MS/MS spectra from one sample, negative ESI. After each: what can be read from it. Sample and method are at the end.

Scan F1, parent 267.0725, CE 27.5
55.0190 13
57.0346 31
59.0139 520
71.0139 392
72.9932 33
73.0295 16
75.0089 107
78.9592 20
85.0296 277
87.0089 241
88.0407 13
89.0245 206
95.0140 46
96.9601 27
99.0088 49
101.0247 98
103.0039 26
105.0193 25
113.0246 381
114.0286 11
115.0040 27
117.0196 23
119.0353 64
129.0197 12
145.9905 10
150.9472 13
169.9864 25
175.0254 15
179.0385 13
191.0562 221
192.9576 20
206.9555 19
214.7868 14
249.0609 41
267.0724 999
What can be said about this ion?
The ion is C9H15O9-.
Annotated peaks: 57.0346 = C3H5O-; 59.0139 = C2H3O2-; 71.0139 = C3H3O2-; 72.9932 = C2HO3-; 75.0089 = C2H3O3-; 85.0296 = C4H5O2-; 87.0089 = C3H3O3-; 89.0245 = C3H5O3-; 95.0140 = C5H3O2-; 99.0088 = C4H3O3-; 101.0247 = C4H5O3-; 103.0039 = C3H3O4-; 105.0193 = C3H5O4-; 113.0246 = C5H5O3-; 115.0040 = C4H3O4-; 117.0196 = C4H5O4-; 119.0353 = C4H7O4-; 191.0562 = C7H11O6-; 249.0609 = C9H13O8-; 267.0724 = precursor

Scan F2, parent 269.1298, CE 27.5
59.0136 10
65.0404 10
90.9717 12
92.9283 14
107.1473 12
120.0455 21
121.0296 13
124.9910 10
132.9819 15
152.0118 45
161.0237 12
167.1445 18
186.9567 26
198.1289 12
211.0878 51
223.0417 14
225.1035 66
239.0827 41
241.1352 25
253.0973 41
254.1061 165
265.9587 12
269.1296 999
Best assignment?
Ion C16H17N2O2-, likely [M-H]- of C16H18N2O2; structure open.
Annotated peaks: 59.0136 = C2H3O2-; 65.0404 = C5H5-; 120.0455 = C7H6NO-; 121.0296 = C7H5O2-; 198.1289 = C14H16N-; 211.0878 = C13H11N2O-; 225.1035 = C14H13N2O-; 239.0827 = C14H11N2O2-; 241.1352 = C15H17N2O-; 254.1061 = C15H14N2O2-•; 269.1296 = precursor

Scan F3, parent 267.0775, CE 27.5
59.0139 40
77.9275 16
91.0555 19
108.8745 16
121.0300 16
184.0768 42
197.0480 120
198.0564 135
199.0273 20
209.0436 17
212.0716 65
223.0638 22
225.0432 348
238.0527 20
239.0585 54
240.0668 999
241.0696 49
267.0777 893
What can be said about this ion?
Ion C15H11N2O3-, likely [M-H]- of C15H12N2O3; structure open.
Annotated peaks: 59.0139 = C2H3O2-; 184.0768 = C12H10NO-; 197.0480 = C12H7NO2-•; 198.0564 = C12H8NO2-; 212.0716 = C13H10NO2-; 225.0432 = C13H7NO3-•; 240.0668 = C14H10NO3-; 267.0777 = precursor
Possible structures for C15H12N2O3 [M-H]- (probability): Cc1noc(NC2=CC(=O)C(=O)c3ccccc32)c1C, p=0.08; Cc1cc2c(-c3cnoc3N)c3oc(C)cc3cc2o1, p=0.07; CCC1(C#N)C(=O)N(C)c2ccc3oc(=O)ccc3c21, p=0.04; not listed, p=0.81

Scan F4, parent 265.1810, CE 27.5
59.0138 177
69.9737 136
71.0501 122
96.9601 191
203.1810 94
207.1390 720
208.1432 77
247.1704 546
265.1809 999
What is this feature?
Ion C16H25O3-, likely [M-H]- of C16H26O3; structure open. Likely class: Fatty Acyls.
Annotated peaks: 59.0138 = C2H3O2-; 71.0501 = C4H7O-; 203.1810 = C15H23-; 207.1390 = C13H19O2-; 247.1704 = C16H23O2-; 265.1809 = precursor

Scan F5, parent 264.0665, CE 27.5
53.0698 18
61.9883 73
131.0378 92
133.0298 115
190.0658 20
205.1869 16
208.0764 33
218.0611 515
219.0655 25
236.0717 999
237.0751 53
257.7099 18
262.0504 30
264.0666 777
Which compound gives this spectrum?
The ion is C16H10NO3-.
Annotated peaks: 133.0298 = C8H5O2-; 218.0611 = C15H8NO-; 236.0717 = C15H10NO2-; 264.0666 = precursor

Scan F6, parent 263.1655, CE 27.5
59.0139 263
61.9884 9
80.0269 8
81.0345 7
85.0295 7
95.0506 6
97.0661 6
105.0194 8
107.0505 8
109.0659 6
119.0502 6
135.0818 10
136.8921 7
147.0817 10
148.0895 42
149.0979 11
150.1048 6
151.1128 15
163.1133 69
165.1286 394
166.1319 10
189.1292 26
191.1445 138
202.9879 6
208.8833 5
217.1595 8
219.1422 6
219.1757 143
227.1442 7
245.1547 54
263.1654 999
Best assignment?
Ion C16H23O3-, likely [M-H]- of C16H24O3; structure open. Likely class: Fatty Acyls.
Annotated peaks: 59.0139 = C2H3O2-; 148.0895 = C10H12O-•; 163.1133 = C11H15O-; 165.1286 = C11H17O-; 189.1292 = C13H17O-; 191.1445 = C13H19O-; 219.1757 = C15H23O-; 245.1547 = C16H21O2-; 263.1654 = precursor
Possible structures for C16H24O3 [M-H]- (probability): dinor-OPDA, CCC=CCC1C(=O)C=CC1CCCCCC(=O)O, p=0.32; 7-(2-butyl-5-oxocyclopent-3-en-1-ylidene)heptanoic acid, CCCCC1C=CC(=O)C1=CCCCCCC(=O)O, p=0.17; not listed, p=0.51

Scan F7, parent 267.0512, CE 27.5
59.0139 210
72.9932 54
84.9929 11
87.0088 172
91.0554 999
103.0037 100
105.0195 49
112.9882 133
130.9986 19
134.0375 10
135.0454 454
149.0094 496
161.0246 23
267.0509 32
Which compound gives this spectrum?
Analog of caftaric acid (O=C(C=Cc1ccc(O)c(O)c1)OC(C(=O)O)C(O)C(=O)O); mass difference -43.9898, -CO2. Formula C12H12O7, [M-H]-. Suggests a carboxyl group missing. The formula is firmer than the structure. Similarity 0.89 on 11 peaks.
Annotated peaks: 59.0139 = C2H3O2-; 72.9932 = C2HO3-; 87.0088 = C3H3O3-; 91.0554 = C7H7-; 103.0037 = C3H3O4-; 105.0195 = C3H5O4-; 112.9882 = C4HO4-; 130.9986 = C4H3O5-; 135.0454 = C8H7O2-; 149.0094 = C4H5O6-; 267.0509 = precursor

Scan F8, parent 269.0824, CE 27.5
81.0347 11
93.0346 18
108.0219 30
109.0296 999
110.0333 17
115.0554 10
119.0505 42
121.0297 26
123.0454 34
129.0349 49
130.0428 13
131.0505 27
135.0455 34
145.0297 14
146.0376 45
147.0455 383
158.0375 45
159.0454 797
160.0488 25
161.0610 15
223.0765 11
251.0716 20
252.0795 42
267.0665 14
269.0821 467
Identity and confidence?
The ion is C16H13O4-.
Annotated peaks: 109.0296 = C6H5O2-; 119.0505 = C8H7O-; 129.0349 = C9H5O-; 147.0455 = C9H7O2-; 159.0454 = C10H7O2-; 269.0821 = precursor

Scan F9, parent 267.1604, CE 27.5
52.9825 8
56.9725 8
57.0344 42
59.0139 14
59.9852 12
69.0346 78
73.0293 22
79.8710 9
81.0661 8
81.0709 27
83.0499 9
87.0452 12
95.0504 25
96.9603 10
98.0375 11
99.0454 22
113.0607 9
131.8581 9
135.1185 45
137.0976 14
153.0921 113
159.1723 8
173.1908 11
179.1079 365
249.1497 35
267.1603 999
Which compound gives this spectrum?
Ion C15H23O4-, likely [M-H]- of C15H24O4; structure open. Likely class: Prenol lipids.
Annotated peaks: 57.0344 = C3H5O-; 69.0346 = C4H5O-; 73.0293 = C3H5O2-; 81.0709 = C6H9-; 95.0504 = C6H7O-; 99.0454 = C5H7O2-; 135.1185 = C10H15-; 153.0921 = C9H13O2-; 179.1079 = C11H15O2-; 249.1497 = C15H21O3-; 267.1603 = precursor

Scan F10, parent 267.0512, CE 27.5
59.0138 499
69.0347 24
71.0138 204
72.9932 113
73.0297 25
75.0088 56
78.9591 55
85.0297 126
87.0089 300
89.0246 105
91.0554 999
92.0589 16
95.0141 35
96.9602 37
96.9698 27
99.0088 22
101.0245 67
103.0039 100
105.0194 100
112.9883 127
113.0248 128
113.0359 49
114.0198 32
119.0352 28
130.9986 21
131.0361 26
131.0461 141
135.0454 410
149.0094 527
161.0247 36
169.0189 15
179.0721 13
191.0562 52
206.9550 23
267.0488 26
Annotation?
Ion C12H11O7-, likely [M-H]- of C12H12O7; structure open.
Annotated peaks: 59.0138 = C2H3O2-; 71.0138 = C3H3O2-; 72.9932 = C2HO3-; 75.0088 = C2H3O3-; 85.0297 = C4H5O2-; 87.0089 = C3H3O3-; 89.0246 = C3H5O3-; 91.0554 = C7H7-; 101.0245 = C4H5O3-; 103.0039 = C3H3O4-; 105.0194 = C3H5O4-; 112.9883 = C4HO4-; 113.0248 = C5H5O3-; 135.0454 = C8H7O2-; 149.0094 = C4H5O6-; 267.0488 = precursor
Possible structures for C12H12O7 [M-H]- (probability): 2,3-dihydroxy-4-oxo-4-(2-phenylacetyl)oxybutanoic acid, O=C(Cc1ccccc1)OC(=O)C(O)C(O)C(=O)O, p=0.18; O=C(Cc1ccccc1)OC(C(=O)O)C(O)C(=O)O (in silico), p=0.05; not listed, p=0.77

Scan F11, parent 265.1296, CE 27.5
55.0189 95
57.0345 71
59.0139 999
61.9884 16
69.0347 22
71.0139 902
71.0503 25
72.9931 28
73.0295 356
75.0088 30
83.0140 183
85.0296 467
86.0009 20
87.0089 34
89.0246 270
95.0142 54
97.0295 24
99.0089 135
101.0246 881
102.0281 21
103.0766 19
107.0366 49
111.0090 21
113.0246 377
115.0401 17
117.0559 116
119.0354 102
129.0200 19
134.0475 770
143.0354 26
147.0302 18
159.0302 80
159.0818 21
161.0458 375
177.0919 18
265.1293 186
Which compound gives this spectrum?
Ion C11H21O7-, likely [M-H]- of C11H22O7; structure open. Likely class: Fatty Acyls.
Annotated peaks: 55.0189 = C3H3O-; 57.0345 = C3H5O-; 59.0139 = C2H3O2-; 71.0139 = C3H3O2-; 73.0295 = C3H5O2-; 83.0140 = C4H3O2-; 85.0296 = C4H5O2-; 89.0246 = C3H5O3-; 95.0142 = C5H3O2-; 99.0089 = C4H3O3-; 101.0246 = C4H5O3-; 113.0246 = C5H5O3-; 117.0559 = C5H9O3-; 119.0354 = C4H7O4-; 161.0458 = C6H9O5-; 265.1293 = precursor

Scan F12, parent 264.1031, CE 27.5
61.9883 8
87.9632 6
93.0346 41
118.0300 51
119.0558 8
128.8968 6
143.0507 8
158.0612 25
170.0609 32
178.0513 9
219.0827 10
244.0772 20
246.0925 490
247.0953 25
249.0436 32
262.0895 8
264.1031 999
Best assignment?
Ion C17H14NO2-, likely [M-H]- of C17H15NO2; structure open.
Annotated peaks: 93.0346 = C6H5O-; 118.0300 = C7H4NO-; 158.0612 = C10H8NO-; 170.0609 = C11H8NO-; 246.0925 = C17H12NO-; 264.1031 = precursor

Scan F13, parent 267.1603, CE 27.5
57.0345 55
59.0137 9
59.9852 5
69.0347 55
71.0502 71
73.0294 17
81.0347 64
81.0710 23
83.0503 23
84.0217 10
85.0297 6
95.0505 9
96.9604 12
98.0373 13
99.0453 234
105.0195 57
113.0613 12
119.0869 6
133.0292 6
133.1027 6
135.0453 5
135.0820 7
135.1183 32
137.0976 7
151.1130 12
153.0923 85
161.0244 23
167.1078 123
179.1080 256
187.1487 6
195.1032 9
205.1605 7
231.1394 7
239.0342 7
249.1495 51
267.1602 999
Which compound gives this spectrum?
Ion C15H23O4-, likely [M-H]- of C15H24O4; structure open.
Annotated peaks: 57.0345 = C3H5O-; 69.0347 = C4H5O-; 71.0502 = C4H7O-; 73.0294 = C3H5O2-; 81.0347 = C5H5O-; 81.0710 = C6H9-; 83.0503 = C5H7O-; 99.0453 = C5H7O2-; 105.0195 = C3H5O4-; 113.0613 = C6H9O2-; 135.1183 = C10H15-; 151.1130 = C10H15O-; 153.0923 = C9H13O2-; 167.1078 = C10H15O2-; 179.1080 = C11H15O2-; 249.1495 = C15H21O3-; 267.1602 = precursor

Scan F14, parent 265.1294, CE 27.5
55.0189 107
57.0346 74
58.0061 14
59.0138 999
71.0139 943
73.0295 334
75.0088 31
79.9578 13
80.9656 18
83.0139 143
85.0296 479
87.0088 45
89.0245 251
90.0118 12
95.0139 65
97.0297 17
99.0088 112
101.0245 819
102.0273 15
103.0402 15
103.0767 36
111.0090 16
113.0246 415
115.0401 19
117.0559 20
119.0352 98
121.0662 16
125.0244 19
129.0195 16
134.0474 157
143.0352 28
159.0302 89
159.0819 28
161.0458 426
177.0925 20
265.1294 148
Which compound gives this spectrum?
Ion C11H21O7-, likely [M-H]- of C11H22O7; structure open. Likely class: Fatty Acyls.
Annotated peaks: 55.0189 = C3H3O-; 57.0346 = C3H5O-; 59.0138 = C2H3O2-; 71.0139 = C3H3O2-; 73.0295 = C3H5O2-; 83.0139 = C4H3O2-; 85.0296 = C4H5O2-; 87.0088 = C3H3O3-; 89.0245 = C3H5O3-; 95.0139 = C5H3O2-; 99.0088 = C4H3O3-; 101.0245 = C4H5O3-; 113.0246 = C5H5O3-; 119.0352 = C4H7O4-; 161.0458 = C6H9O5-; 265.1294 = precursor

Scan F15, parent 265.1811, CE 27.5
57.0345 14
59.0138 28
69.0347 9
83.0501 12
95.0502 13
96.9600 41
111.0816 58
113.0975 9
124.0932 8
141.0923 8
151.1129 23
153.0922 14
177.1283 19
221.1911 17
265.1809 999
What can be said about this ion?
Ion C16H25O3-, likely [M-H]- of C16H26O3; structure open.
Annotated peaks: 57.0345 = C3H5O-; 59.0138 = C2H3O2-; 69.0347 = C4H5O-; 83.0501 = C5H7O-; 95.0502 = C6H7O-; 111.0816 = C7H11O-; 113.0975 = C7H13O-; 141.0923 = C8H13O2-; 151.1129 = C10H15O-; 153.0922 = C9H13O2-; 177.1283 = C12H17O-; 221.1911 = C15H25O-; 265.1809 = precursor

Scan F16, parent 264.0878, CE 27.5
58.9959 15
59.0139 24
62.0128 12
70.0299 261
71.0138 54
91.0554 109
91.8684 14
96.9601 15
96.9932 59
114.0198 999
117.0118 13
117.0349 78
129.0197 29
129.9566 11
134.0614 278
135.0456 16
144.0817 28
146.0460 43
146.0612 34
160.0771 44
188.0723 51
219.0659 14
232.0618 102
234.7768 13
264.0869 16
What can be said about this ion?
The ion is C13H14NO5-. Likely class: Carboxylic acids and derivatives.
Annotated peaks: 70.0299 = C3H4NO-; 71.0138 = C3H3O2-; 91.0554 = C7H7-; 96.9932 = C4HO3-; 114.0198 = C4H4NO3-; 117.0349 = C8H5O-; 134.0614 = C8H8NO-; 146.0460 = C5H8NO4-; 160.0771 = C10H10NO-; 188.0723 = C11H10NO2-; 232.0618 = C12H10NO4-; 264.0869 = precursor

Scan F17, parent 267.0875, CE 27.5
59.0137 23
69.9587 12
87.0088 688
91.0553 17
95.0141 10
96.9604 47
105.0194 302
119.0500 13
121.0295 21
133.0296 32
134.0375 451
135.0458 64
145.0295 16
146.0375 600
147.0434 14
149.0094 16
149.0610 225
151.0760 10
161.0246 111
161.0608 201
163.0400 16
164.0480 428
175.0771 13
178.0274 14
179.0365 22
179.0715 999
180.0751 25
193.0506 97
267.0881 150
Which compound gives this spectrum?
Ion C13H15O6-, likely [M-H]- of C13H16O6; structure open.
Annotated peaks: 87.0088 = C3H3O3-; 105.0194 = C3H5O4-; 134.0375 = C8H6O2-•; 135.0458 = C8H7O2-; 146.0375 = C9H6O2-•; 149.0610 = C9H9O2-; 161.0246 = C9H5O3-; 161.0608 = C10H9O2-; 164.0480 = C9H8O3-•; 179.0715 = C10H11O3-; 193.0506 = C10H9O4-; 267.0881 = precursor
Possible structures for C13H16O6 [M-H]- (probability): COc1cc(C=CCO)ccc1OC(CO)C(=O)O (in silico), p=0.14; not listed, p=0.86

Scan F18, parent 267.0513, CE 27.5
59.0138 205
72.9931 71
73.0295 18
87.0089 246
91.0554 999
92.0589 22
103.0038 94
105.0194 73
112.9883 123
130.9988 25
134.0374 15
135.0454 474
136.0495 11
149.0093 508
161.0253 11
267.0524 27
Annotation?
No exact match. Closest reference: caftaric acid, O=C(C=Cc1ccc(O)c(O)c1)OC(C(=O)O)C(O)C(=O)O ([M-H]- 311.0409), shifted by -43.9898 (-CO2). So [M-H]- of C12H12O7. Likely change: a carboxyl group missing. Treat the relationship as a lead only. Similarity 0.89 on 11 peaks.
Annotated peaks: 59.0138 = C2H3O2-; 72.9931 = C2HO3-; 87.0089 = C3H3O3-; 91.0554 = C7H7-; 103.0038 = C3H3O4-; 105.0194 = C3H5O4-; 112.9883 = C4HO4-; 130.9988 = C4H3O5-; 135.0454 = C8H7O2-; 149.0093 = C4H5O6-; 267.0524 = precursor

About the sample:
Study organism: Clematis chinensis
Instrument: Q Exactive
Title: Reference metabolome of Clematis chinensis, several tissues, redundant spectra removed
